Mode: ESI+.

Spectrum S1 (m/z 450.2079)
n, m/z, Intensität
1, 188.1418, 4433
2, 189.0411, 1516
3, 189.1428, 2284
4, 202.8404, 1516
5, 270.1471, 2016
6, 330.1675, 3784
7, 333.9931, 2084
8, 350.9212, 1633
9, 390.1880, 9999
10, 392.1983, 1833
No annotation. Elutes at 5.4 min.

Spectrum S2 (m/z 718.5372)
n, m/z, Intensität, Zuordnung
1, 294.2810, 643, 
2, 325.2692, 707, 
3, 339.2879, 491, C21H39O3+
4, 364.3552, 1198, 
5, 365.3627, 981, 
6, 575.5046, 1647, C37H67O4+ loss of C2H10NO4P
7, 576.5020, 420, 
8, 577.5162, 9999, C37H69O4+ loss of C2H8NO4P
9, 578.5219, 3452, 
10, 579.5198, 880, 
Fragments are those of a phosphatidylethanolamine. Mass fits PE 34:1, C39H76NO8P, as [M+H]+. Elutes at 9.2 min.

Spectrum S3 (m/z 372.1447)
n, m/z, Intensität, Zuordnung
1, 191.1402, 970, 
2, 191.1671, 261, 
3, 260.0188, 3261, C13H10NOS2+ loss of C8H16
4, 261.0250, 1247, 
5, 262.0174, 363, 
6, 316.0813, 9999, C17H18NOS2+ loss of C4H8
7, 317.0822, 1695, 
8, 318.0774, 1074, 
9, 372.1449, 5082, C21H26NOS2+ (precursor)
Likely formula C21H25NOS2 ([M+H]+, ion C21H26NOS2+). Elutes at 8.3 min.
Ranked candidates for C21H25NOS2 [M+H]+: CC(C)(C)c1cc(Sc2nc3ccccc3s2)cc(C(C)(C)C)c1O (in silico) (0.19); CC(C)(C)c1cc(Sc2nc3ccccc3s2)c(O)c(C(C)(C)C)c1 (in silico) (0.04); something else (0.77)

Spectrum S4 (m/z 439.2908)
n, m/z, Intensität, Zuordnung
1, 183.1494, 973, C10H19N2O+
2, 211.1445, 453, C11H19N2O2+
3, 229.1539, 9999, C11H21N2O3+
4, 230.1541, 1105, C15H20NO+
5, 237.0224, 450, 
6, 301.0778, 591, 
7, 319.0920, 708, 
8, 326.2082, 4550, C16H28N3O4+ loss of C6H11NO
9, 327.2116, 1764, 
10, 328.2217, 460, C16H30N3O4+ loss of C6H9NO
Likely formula C22H38N4O5 ([M+H]+, ion C22H39N4O5+). Likely class: Polypeptides. Elutes at 3.2 min.
Ranked candidates for C22H38N4O5 [M+H]+: CC(C)CC(N)C(=O)N1CCCC1C(=O)N1CCCC1C(=O)NC(CC(C)C)C(=O)O (0.06); CCC(C)C(N)C(=O)N1CCCC1C(=O)N1CCCC1C(=O)NC(CC(C)C)C(=O)O (in silico) (0.05); CCC(C)C(N)C(=O)N1CCCC1C(=O)N1CCCC1C(=O)NC(C(=O)O)C(C)CC (in silico) (0.04); something else (0.85)

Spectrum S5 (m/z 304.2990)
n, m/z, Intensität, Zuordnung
1, 212.2365, 9999, C14H30N+ loss of C7H8
2, 213.2397, 1587, 
3, 220.1699, 316, 
4, 302.2489, 434, 
5, 304.2989, 5102, C21H38N+ (precursor)
[M]+ of C21H38N: Benzododecinium, CCCCCCCCCCCC[N+](C)(C)Cc1ccccc1, or an isomer much like it. Likely class: Benzene and substituted derivatives. Elutes at 6.5 min.
Ranked candidates for C21H38N [M]+: Benzododecinium, CCCCCCCCCCCC[N+](C)(C)Cc1ccccc1 (0.94); something else (0.06)

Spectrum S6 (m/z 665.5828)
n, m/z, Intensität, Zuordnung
1, 237.2205, 1694, C16H29O+
2, 333.2913, 3134, C21H37N2O+
3, 351.3001, 9999, C21H39N2O2+
4, 352.2865, 4890, C24H36N2+•
5, 353.2936, 1278, C24H37N2+
6, 369.3124, 7685, C21H41N2O3+
7, 370.3149, 2389, 
8, 387.3227, 1961, C21H43N2O4+
9, 411.3573, 2340, C24H47N2O3+
10, 665.5825, 1406, C40H77N2O5+ (precursor)
Likely formula C40H76N2O5 ([M+H]+, ion C40H77N2O5+). Likely class: Carboxylic acids and derivatives. Elutes at 11.7 min.
Ranked candidates for C40H76N2O5 [M+H]+: CCCCCCCCCCCCCC(CC(=O)NC(CCCN)C(=O)O)OC(=O)CCCCCCCCCC1CC1CCCCCC (0.21); CCCCCCCCCC=CCCCCCCCC(=O)OC(CCCCCCCC)CCCCCCC(=O)NC(CCCN)C(=O)O (0.18); something else (0.61)

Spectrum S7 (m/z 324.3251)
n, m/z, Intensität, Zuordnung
1, 242.2467, 9999, C15H32NO+ loss of C6H10
2, 243.2508, 1886, 
3, 324.3247, 1466, C21H42NO+ (precursor)
Likely formula C21H41NO ([M+H]+, ion C21H42NO+). Elutes at 8.7 min.
Ranked candidates for C21H41NO [M+H]+: CCCCCCCCCCCCCCC(=O)NC1CCCCC1 (in silico) (0.23); something else (0.77)

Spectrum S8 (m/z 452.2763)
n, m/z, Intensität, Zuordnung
1, 173.0421, 375, 
2, 216.0580, 481, 
3, 234.9708, 430, 
4, 236.1322, 367, 
5, 237.2233, 1202, 
6, 238.2182, 379, 
7, 280.2647, 734, 
8, 286.0331, 354, 
9, 311.2592, 9999, C19H35O3+ loss of C2H8NO4P
10, 312.2592, 2070, 
Fragments are those of a lysophosphatidylethanolamine. Mass fits LPE 16:1, C21H42NO7P, as [M+H]+. Elutes at 6.0 min.

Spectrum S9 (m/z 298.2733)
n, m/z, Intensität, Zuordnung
1, 186.2183, 459, 
2, 187.2284, 270, 
3, 211.2132, 249, 
4, 219.2073, 426, 
5, 237.0405, 273, 
6, 280.2619, 9999, C18H34NO+ loss of H2O
7, 281.2440, 5214, 
8, 282.2514, 930, 
9, 282.3151, 301, 
10, 283.2580, 275, 
Likely formula C18H35NO2 ([M+H]+, ion C18H36NO2+). Elutes at 7.0 min.

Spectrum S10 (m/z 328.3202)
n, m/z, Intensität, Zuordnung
1, 171.1156, 778, 
2, 181.1110, 1052, 
3, 213.2684, 1238, 
4, 214.1664, 1326, 
5, 251.1378, 909, 
6, 267.1205, 679, 
7, 270.2740, 1205, 
8, 310.3097, 9999, C20H40NO+ loss of H2O
9, 311.2954, 4951, C20H39O2+ loss of NH3
10, 312.2952, 1742, 
Composition C20H42NO2+; not identified further. Elutes at 8.2 min.

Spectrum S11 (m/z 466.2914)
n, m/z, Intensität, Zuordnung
1, 202.1117, 201, 
2, 233.2250, 317, 
3, 287.1991, 221, 
4, 294.2784, 1301, C19H36NO+ loss of C3H9O6P
5, 295.2799, 305, 
6, 296.9229, 238, 
7, 325.2726, 9999, C20H37O3+ loss of C2H8NO4P
8, 326.2765, 3181, 
9, 328.0992, 243, 
10, 361.2410, 285, 
[M+H]+ of LPE 17:1, C22H44NO7P (rule-based lipid annotation). Elutes at 6.3 min.

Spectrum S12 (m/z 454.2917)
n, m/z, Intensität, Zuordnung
1, 239.2363, 319, 
2, 282.2778, 1863, C18H36NO+ loss of C3H9O6P
3, 283.2842, 529, 
4, 313.2719, 9999, C19H37O3+ loss of C2H8NO4P
5, 314.2752, 2656, 
6, 315.2787, 419, 
7, 353.2482, 715, 
8, 354.2427, 311, 
Lipid: LPE 16:0 (C21H44NO7P, [M+H]+). Elutes at 6.5 min.

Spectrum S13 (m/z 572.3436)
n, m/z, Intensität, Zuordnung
1, 197.1267, 1087, C8H15N5O+•
2, 217.1330, 2104, C13H17N2O+
3, 245.1285, 1940, C14H17N2O2+
4, 279.1699, 2152, C15H23N2O3+
5, 342.1775, 692, C14H24N5O5+
6, 360.1920, 1063, C19H26N3O4+
7, 376.2223, 3379, C20H30N3O4+ loss of C10H16N2O2
8, 377.2274, 1052, 
9, 473.2744, 9999, C25H37N4O5+ loss of C5H9NO
10, 474.2782, 3237, 
Likely formula C30H45N5O6 ([M+H]+, ion C30H46N5O6+). Likely class: Polypeptides. Elutes at 3.8 min.
Ranked candidates for C30H45N5O6 [M+H]+: CC(C)CC(NC(=O)C(Cc1ccccc1)NC(=O)C1CCCN1C(=O)C1CCCN1C(=O)C(N)C(C)C)C(=O)O (0.56); CCC(C)C(NC(=O)C(Cc1ccccc1)NC(=O)C1CCCN1C(=O)C1CCCN1C(=O)C(N)C(C)C)C(=O)O (in silico) (0.05); something else (0.39)

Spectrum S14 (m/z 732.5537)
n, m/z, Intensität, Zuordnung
1, 322.3074, 1251, 
2, 591.5347, 7587, C38H71O4+ loss of C2H8NO4P
3, 592.5344, 3645, 
4, 651.5340, 1675, 
5, 728.4926, 3083, 
6, 729.4880, 9999, 
7, 729.6716, 1478, 
8, 729.7456, 1202, 
9, 730.4924, 2158, 
10, 730.5687, 1280, 
Level 3: PE 35:1 | C40H78NO8P | [M+H]+. Elutes at 11.1 min.

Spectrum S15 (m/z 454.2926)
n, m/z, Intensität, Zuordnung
1, 191.1418, 1182, 
2, 203.1447, 779, 
3, 251.0242, 646, 
4, 282.2778, 980, C18H36NO+ loss of C3H9O6P
5, 295.1771, 605, 
6, 297.1805, 807, 
7, 313.2722, 8969, C19H37O3+ loss of C2H8NO4P
8, 314.2773, 1286, 
9, 353.2459, 9999, C17H38O5P+ loss of C4H7NO2
10, 354.2535, 2854, 
Fragments are those of a lysophosphatidylethanolamine. Mass fits LPE 16:0, C21H44NO7P, as [M+H]+. Branching and the place of the chain on the backbone are not determined. Elutes at 6.4 min.

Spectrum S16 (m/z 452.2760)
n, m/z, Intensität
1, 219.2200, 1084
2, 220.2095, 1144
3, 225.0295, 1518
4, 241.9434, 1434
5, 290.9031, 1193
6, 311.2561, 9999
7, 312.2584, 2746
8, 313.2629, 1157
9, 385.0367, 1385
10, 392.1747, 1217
LPE 16:1, C21H42NO7P, [M+H]+; lysophosphatidylethanolamine by its class-specific fragments. The chain is known only by its carbons and double bonds. Elutes at 6.0 min.

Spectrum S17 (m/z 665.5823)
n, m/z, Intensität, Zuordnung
1, 237.2203, 1490, C16H29O+
2, 333.2892, 3615, C21H37N2O+
3, 351.3007, 9999, C21H39N2O2+
4, 352.2873, 5903, C24H36N2+•
5, 353.2880, 1345, 
6, 369.3108, 8539, C21H41N2O3+
7, 370.3114, 1929, 
8, 387.3246, 2084, 
9, 411.3570, 1993, C24H47N2O3+
10, 665.5828, 2549, C40H77N2O5+ (precursor)
Likely formula C40H76N2O5 ([M+H]+, ion C40H77N2O5+). Likely class: Carboxylic acids and derivatives. Elutes at 11.2 min.
Ranked candidates for C40H76N2O5 [M+H]+: CCCCCCCCCCCCCC(CC(=O)NC(CCCN)C(=O)O)OC(=O)CCCCCCCCCC1CC1CCCCCC (0.21); CCCCCCCCCC=CCCCCCCCC(=O)OC(CCCCCCCC)CCCCCCC(=O)NC(CCCN)C(=O)O (0.18); something else (0.61)

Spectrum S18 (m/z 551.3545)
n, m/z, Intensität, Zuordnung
1, 183.0674, 747, 
2, 185.0802, 3391, C9H13O4+
3, 379.2103, 3891, C19H32NaO6+ loss of C10H20O2
4, 437.2181, 1210, 
5, 439.2280, 1693, C21H36NaO8+ loss of C8H16
6, 440.2279, 776, 
7, 491.3331, 5292, C27H48NaO6+ loss of C2H4O2
8, 492.3420, 2358, 
9, 549.3417, 1860, 
10, 551.3571, 9999, C29H52NaO8+ (precursor)
Likely formula C29H52O8 ([M+Na]+, ion C29H52NaO8+). Elutes at 9.0 min.

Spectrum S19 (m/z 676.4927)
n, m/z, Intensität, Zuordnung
1, 280.2597, 923, 
2, 467.2379, 626, 
3, 535.4735, 9999, C34H63O4+ loss of C2H8NO4P
4, 536.4623, 2739, 
5, 537.3145, 1251, 
6, 537.4819, 1499, 
7, 538.3130, 967, 
8, 551.3350, 638, 
9, 563.4943, 1208, 
10, 674.6637, 830, 
[M+H]+ of PE 31:1, C36H70NO8P (rule-based lipid annotation). Elutes at 12.0 min.

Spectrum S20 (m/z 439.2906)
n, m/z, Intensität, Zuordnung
1, 183.1488, 492, C10H19N2O+
2, 195.1126, 372, 
3, 211.1427, 442, 
4, 229.1538, 9999, C11H21N2O3+
5, 230.1566, 1078, 
6, 326.2063, 6332, C16H28N3O4+ loss of C6H11NO
7, 327.2093, 1034, 
Likely formula C22H38N4O5 ([M+H]+, ion C22H39N4O5+). Likely class: Polypeptides. Elutes at 3.3 min.
Ranked candidates for C22H38N4O5 [M+H]+: CC(C)CC(N)C(=O)N1CCCC1C(=O)N1CCCC1C(=O)NC(CC(C)C)C(=O)O (0.06); CCC(C)C(N)C(=O)N1CCCC1C(=O)N1CCCC1C(=O)NC(CC(C)C)C(=O)O (in silico) (0.05); CCC(C)C(N)C(=O)N1CCCC1C(=O)N1CCCC1C(=O)NC(C(=O)O)C(C)CC (in silico) (0.04); something else (0.85)

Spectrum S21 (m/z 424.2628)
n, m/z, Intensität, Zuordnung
1, 223.1104, 1288, 
2, 224.1127, 320, 
3, 225.1260, 941, 
4, 232.1031, 342, 
5, 251.1419, 9999, C18H19O+ loss of C12H15N
6, 252.1449, 1041, 
7, 301.1583, 1631, C22H21O+ loss of C8H13N
8, 302.1584, 288, 
9, 329.1889, 1482, C24H25O+ loss of C6H9N
10, 330.1890, 382, 
Likely formula C30H30O ([M+NH4]+, ion C30H34NO+). Elutes at 8.1 min.
Ranked candidates for C30H30O [M+NH4]+: 2,4,6-tris(1-phenylethyl)phenol, CC(c1ccccc1)c1cc(C(C)c2ccccc2)c(O)c(C(C)c2ccccc2)c1 (0.29); 2,3,6-tris(1-phenylethyl)phenol, CC(c1ccccc1)c1ccc(C(C)c2ccccc2)c(C(C)c2ccccc2)c1O (0.08); 2,4,5-tris(1-phenylethyl)phenol, CC(c1ccccc1)c1cc(C(C)c2ccccc2)c(C(C)c2ccccc2)cc1O (0.07); something else (0.56)

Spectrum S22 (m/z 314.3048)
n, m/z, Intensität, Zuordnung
1, 179.0925, 1224, 
2, 189.1443, 1499, 
3, 199.1179, 1169, 
4, 208.0544, 1142, 
5, 217.1569, 1362, 
6, 249.2618, 976, 
7, 256.2638, 2544, C16H34NO+ loss of C3H6O
8, 296.2935, 9999, C19H38NO+ loss of H2O
9, 297.2799, 5737, C19H37O2+ loss of NH3
10, 299.2768, 908, 
Likely formula C19H39NO2 ([M+H]+, ion C19H40NO2+). Elutes at 7.8 min.
Ranked candidates for C19H39NO2 [M+H]+: Heptadecanoyl Ethanolamide, CCCCCCCCCCCCCCCCC(=O)NCCO (0.11); something else (0.89)

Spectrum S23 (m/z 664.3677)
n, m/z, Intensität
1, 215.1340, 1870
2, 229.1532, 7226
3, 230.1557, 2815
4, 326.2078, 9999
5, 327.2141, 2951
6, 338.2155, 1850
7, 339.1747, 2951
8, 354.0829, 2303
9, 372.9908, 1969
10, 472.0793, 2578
Unknown. Elutes at 3.7 min.

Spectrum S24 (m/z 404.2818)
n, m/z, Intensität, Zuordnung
1, 204.0798, 367, 
2, 264.2661, 329, 
3, 283.2636, 281, 
4, 294.2765, 2218, 
5, 340.2851, 9999, C20H38NO3+ loss of CH4OS
6, 341.2882, 1816, 
7, 364.9120, 313, 
8, 366.1664, 450, 
9, 379.1786, 300, 
10, 385.1638, 290, 
Composition C21H42NO4S+; not identified further. Likely class: Carboxylic acids and derivatives. Elutes at 7.0 min.

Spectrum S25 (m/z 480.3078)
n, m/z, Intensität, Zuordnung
1, 196.1880, 307, 
2, 247.2415, 399, 
3, 265.2484, 587, 
4, 308.2933, 1628, C20H38NO+ loss of C3H9O6P
5, 319.1904, 348, 
6, 339.2867, 9999, 
7, 340.2933, 1976, 
8, 341.2977, 580, 
9, 357.1946, 331, 
10, 403.0562, 317, 
LPE 18:1, C23H46NO7P, [M+H]+; lysophosphatidylethanolamine by its class-specific fragments. Elutes at 6.5 min.

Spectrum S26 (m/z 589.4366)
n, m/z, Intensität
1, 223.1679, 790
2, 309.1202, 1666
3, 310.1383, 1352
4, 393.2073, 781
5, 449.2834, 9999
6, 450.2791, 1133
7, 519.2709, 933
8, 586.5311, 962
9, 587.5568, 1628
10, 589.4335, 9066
Unknown. Elutes at 11.3 min.

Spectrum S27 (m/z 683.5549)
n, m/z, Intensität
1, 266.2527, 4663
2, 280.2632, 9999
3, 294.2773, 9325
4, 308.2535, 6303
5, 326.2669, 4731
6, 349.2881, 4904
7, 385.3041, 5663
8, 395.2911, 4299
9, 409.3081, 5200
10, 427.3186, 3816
Not annotated. Elutes at 10.7 min.

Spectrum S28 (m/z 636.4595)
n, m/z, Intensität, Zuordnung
1, 197.1960, 1056, 
2, 223.1436, 1166, 
3, 269.1477, 875, 
4, 353.2103, 867, 
5, 465.3316, 793, C24H50O6P+ loss of C9H17NO2
6, 495.4399, 9999, C31H59O4+ loss of C2H8NO4P
7, 496.4450, 2539, 
8, 497.4478, 835, 
9, 577.4553, 720, 
10, 633.4664, 844, 
phosphatidylethanolamine; PE 28:0; C33H66NO8P; [M+H]+. Elutes at 9.5 min.

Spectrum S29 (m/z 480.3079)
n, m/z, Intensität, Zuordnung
1, 200.0512, 266, 
2, 203.1838, 215, 
3, 216.0630, 268, 
4, 265.2666, 372, 
5, 308.2943, 2403, C20H38NO+ loss of C3H9O6P
6, 309.2998, 237, 
7, 321.2764, 700, 
8, 339.2895, 9999, C21H39O3+ loss of C2H8NO4P
9, 340.2931, 2710, 
10, 389.8078, 208, 
[M+H]+ of LPE 18:1, C23H46NO7P (rule-based lipid annotation). The chain is known only by its carbons and double bonds. Elutes at 6.6 min.

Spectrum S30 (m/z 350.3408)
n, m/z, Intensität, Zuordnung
1, 199.9665, 424, 
2, 268.2630, 9999, C17H34NO+ loss of C6H10
3, 269.2646, 1335, 
4, 270.2771, 421, 
5, 310.3081, 220, 
6, 312.3260, 306, 
7, 350.3414, 1953, C23H44NO+ (precursor)
Composition C23H44NO+; not identified further. Elutes at 9.2 min.

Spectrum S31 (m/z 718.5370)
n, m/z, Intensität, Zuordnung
1, 313.2754, 534, 
2, 549.4756, 573, 
3, 561.4814, 1183, 
4, 563.4980, 556, 
5, 575.4977, 1047, 
6, 576.5018, 841, 
7, 577.5189, 9999, C37H69O4+ loss of C2H8NO4P
8, 578.5175, 3374, 
9, 579.5216, 694, 
10, 716.4254, 566, 
phosphatidylethanolamine; PE 34:1; C39H76NO8P; [M+H]+. Only the total of carbons and double bonds is known. Elutes at 9.1 min.

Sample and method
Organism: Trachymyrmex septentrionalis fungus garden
Acquired on: maXis
Material: fungus garden
Extract: dichloromethane/methanol
Method: C18 reversed phase, ESI, maXis Q-TOF
Dataset: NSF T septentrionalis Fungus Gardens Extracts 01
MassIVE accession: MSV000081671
